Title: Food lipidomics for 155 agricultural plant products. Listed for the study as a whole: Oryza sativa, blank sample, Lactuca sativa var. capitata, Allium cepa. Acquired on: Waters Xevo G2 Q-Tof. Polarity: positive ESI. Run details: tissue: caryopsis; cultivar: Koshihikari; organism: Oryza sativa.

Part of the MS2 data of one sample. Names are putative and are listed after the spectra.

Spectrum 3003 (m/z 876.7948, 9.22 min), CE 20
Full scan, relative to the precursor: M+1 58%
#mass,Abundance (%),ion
577.5175,100,C37H69O4+
603.5320,55,C39H71O4+
578.5199,39,
604.5353,23,
876.7953,16,precursor
579.5262,9,
265.2536,6,C18H33O+
605.5386,5,
Spectrum 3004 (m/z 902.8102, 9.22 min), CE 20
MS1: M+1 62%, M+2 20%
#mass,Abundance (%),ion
603.5314,100,C39H71O4+
604.5341,43,
902.8068,13,precursor
605.5372,9,
265.2532,6,C18H33O+
Spectrum 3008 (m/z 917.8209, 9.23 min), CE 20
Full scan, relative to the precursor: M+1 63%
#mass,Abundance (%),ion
617.5549,100,C40H73O4+
917.8213,59,precursor
899.8031,31,
317.2367,28,
243.1981,25,
760.7657,25,C54H98N+
602.5375,22,C35H72NO6+
266.2606,20,
262.2450,19,
175.1556,18,
603.5649,15,C35H75N2O5+
605.5386,15,
915.7870,15,
577.4990,15,
620.5476,14,
Spectrum 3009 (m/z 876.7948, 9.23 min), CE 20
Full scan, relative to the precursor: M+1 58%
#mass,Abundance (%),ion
577.5163,100,C37H69O4+
603.5311,57,C39H71O4+
578.5196,40,
604.5342,25,
876.7931,15,precursor
579.5266,11,
265.2539,5,C18H33O+
605.5374,5,
575.5002,4,C37H67O4+
Spectrum 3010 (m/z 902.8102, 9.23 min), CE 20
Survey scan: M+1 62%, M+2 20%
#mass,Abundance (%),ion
603.5317,100,C39H71O4+
604.5348,42,
902.8101,12,precursor
605.5381,9,
265.2539,6,C18H33O+
Spectrum 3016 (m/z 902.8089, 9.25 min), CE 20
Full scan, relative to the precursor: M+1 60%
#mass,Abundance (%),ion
603.5327,100,C39H71O4+
604.5361,43,
902.8113,11,precursor
605.5391,9,
265.2546,5,C18H33O+
Spectrum 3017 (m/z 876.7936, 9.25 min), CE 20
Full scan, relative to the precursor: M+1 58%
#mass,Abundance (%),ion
577.5168,100,C37H69O4+
603.5313,65,C39H71O4+
578.5199,42,
604.5361,28,
876.7951,19,precursor
579.5276,17,
575.5027,12,C37H67O4+
605.5364,6,
265.2542,6,C18H33O+
576.5059,5,
580.5336,5,
239.2390,3,
Spectrum 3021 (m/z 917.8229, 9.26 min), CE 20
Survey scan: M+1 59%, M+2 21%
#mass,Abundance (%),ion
917.8205,100,precursor
618.5648,37,C36H76NO6+
618.5355,15,
341.1767,11,C21H25O4+
603.5157,11,
605.5233,11,C37H69N2O4+
577.5232,10,C37H69O4+
604.5585,10,
600.5059,9,
620.5738,8,
619.5485,7,
Spectrum 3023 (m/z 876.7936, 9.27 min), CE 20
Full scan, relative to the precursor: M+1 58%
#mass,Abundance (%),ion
577.5162,100,C37H69O4+
603.5314,76,C39H71O4+
578.5193,42,
604.5335,35,
579.5289,24,
876.7930,23,precursor
575.5014,20,C37H67O4+
576.5044,10,
580.5336,8,
265.2521,7,C18H33O+
605.5402,6,
239.2375,4,
109.1041,3,
Spectrum 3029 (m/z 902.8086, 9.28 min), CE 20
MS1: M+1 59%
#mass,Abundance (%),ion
603.5311,100,C39H71O4+
604.5345,41,
902.8098,12,precursor
605.5399,11,
265.2538,5,C18H33O+
Spectrum 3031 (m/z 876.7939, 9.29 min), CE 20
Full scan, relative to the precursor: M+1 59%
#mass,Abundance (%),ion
577.5156,100,C37H69O4+
603.5323,95,C39H71O4+
575.4991,47,C37H67O4+
578.5194,46,
604.5345,46,
579.5308,44,C37H71O4+
876.7941,34,precursor
576.5061,20,
580.5334,17,
605.5386,9,
265.2533,8,C18H33O+
263.2382,5,C18H31O+
109.1042,5,
239.2383,4,
123.1202,3,
Spectrum 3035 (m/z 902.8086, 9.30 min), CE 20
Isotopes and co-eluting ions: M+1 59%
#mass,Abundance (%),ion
603.5322,100,C39H71O4+
604.5356,42,
902.8105,14,precursor
605.5414,12,
265.2537,5,C18H33O+
601.5162,4,C39H69O4+
Spectrum 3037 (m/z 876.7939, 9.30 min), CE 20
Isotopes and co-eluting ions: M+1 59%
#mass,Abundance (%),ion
603.5314,100,C39H71O4+
577.5153,86,C37H69O4+
575.5011,63,C37H67O4+
579.5330,59,C37H71O4+
604.5367,44,
578.5209,34,
876.7953,34,precursor
576.5048,26,
580.5327,23,C36H70NO4+
605.5380,10,
263.2359,6,C18H31O+
239.2385,6,C16H31O+
265.2500,4,
137.1358,4,
123.1194,4,
109.1047,3,
581.5370,3,
Spectrum 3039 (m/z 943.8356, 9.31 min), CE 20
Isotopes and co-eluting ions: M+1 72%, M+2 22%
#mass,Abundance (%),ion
603.5453,100,C38H71N2O3+
603.5146,58,C37H67N2O4+
907.8176,47,C59H107N2O4+
629.5493,29,
686.4019,28,
309.1412,21,
Spectrum 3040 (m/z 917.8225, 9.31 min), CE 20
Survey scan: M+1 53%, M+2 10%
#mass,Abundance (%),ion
917.8257,100,precursor
121.1008,17,C9H13+
604.4607,13,
604.5363,12,
868.2925,10,
603.5280,9,C34H71N2O6+
547.4870,8,C34H63N2O3+
603.5522,7,C36H75O6+
265.2413,6,
264.2576,5,
Spectrum 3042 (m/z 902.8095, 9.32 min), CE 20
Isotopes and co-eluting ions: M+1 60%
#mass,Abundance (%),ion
603.5310,100,C39H71O4+
604.5345,43,
605.5428,17,
902.8087,15,precursor
601.5151,10,C39H69O4+
265.2542,5,C18H33O+
606.5506,5,C38H72NO4+
602.5193,5,
Spectrum 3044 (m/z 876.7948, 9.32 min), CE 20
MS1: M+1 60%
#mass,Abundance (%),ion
603.5330,100,C39H71O4+
575.4998,67,C37H67O4+
579.5327,56,C37H71O4+
577.5160,54,C37H69O4+
604.5353,42,
876.7901,34,
576.5071,30,
580.5351,25,
578.5243,11,
605.5406,7,
263.2382,6,C18H31O+
578.5009,5,
239.2370,4,C16H31O+
109.1037,4,
581.5422,4,
265.2502,3,
Spectrum 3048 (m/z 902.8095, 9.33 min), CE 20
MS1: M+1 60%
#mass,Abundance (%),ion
603.5316,100,C39H71O4+
604.5351,43,
605.5444,24,
902.8107,18,precursor
601.5159,16,C39H69O4+
606.5483,8,
602.5198,8,
265.2534,5,C18H33O+
575.5018,3,
Spectrum 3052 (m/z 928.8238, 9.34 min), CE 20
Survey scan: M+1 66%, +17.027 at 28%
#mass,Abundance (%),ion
629.5483,100,C41H73O4+
601.5163,97,C39H69O4+
631.5631,77,C41H75O4+
928.8247,43,precursor
630.5507,43,
632.5663,38,
602.5239,34,
603.5226,12,
911.7910,9,
912.8102,8,
602.4948,8,
263.2367,8,C18H31O+
293.2851,6,C20H37O+
265.2550,6,
633.5722,5,
245.2293,4,
135.1180,4,C10H15+
123.1183,3,
Spectrum 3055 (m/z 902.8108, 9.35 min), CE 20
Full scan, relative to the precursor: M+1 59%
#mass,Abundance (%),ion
603.5321,100,C39H71O4+
604.5356,43,
605.5463,35,C39H73O4+
601.5173,30,C39H69O4+
902.8096,21,precursor
602.5185,14,
606.5516,13,
265.2543,5,C18H33O+
575.5004,4,C37H67O4+
629.5499,4,
885.7831,3,

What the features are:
3003 (876.7948): Lipid: TG 52:2 (C55H102O6, [M+NH4]+).
3004 (902.8102): Ion formula C57H108NO6+; adduct and structure open. (p = 1.00)
3008 (917.8209): Ion formula C57H109N2O6+; adduct and structure open. This ion alone may not settle the call.
3009 (876.7948): Ion formula C55H106NO6+; adduct and structure open.
3010 (902.8102): Ion formula C57H108NO6+; adduct and structure open. Class: Glycerolipids. (p = 1.00)
3016 (902.8089): [M+NH4]+ of TG 54:3, C57H104O6 (rule-based lipid annotation).
3017 (876.7936): Lipid: TG 52:2 (C55H102O6, [M+NH4]+).
3021 (917.8229): Ion formula C57H109N2O6+; adduct and structure open. This ion alone may not settle the call. (p = 0.97)
3023 (876.7936): Ion formula C55H106NO6+; adduct and structure open.
3029 (902.8086): Ion formula C57H108NO6+; adduct and structure open.
3031 (876.7939): Ion formula C55H106NO6+; adduct and structure open.
3035 (902.8086): Tentative composition C57H108NO6+.
3037 (876.7939): Ion formula C55H106NO6+; adduct and structure open.
3039 (943.8356): Ion formula C59H111N2O6+; adduct and structure open. This ion alone may not settle the call.
3040 (917.8225): Ion formula C57H109N2O6+; adduct and structure open. This ion alone may not settle the call. (p = 0.91)
3042 (902.8095): Ion formula C57H108NO6+; adduct and structure open. Class: Glycerolipids. (p = 1.00)
3044 (876.7948): Lipid: TG 52:2 (C55H102O6, [M+NH4]+).
3048 (902.8095): Ion formula C57H108NO6+; adduct and structure open.
3052 (928.8238): Ion formula C59H110NO6+; adduct and structure open. Class: Glycerolipids. (p = 0.99)
3055 (902.8108): Lipid: TG 54:3 (C57H104O6, [M+NH4]+).
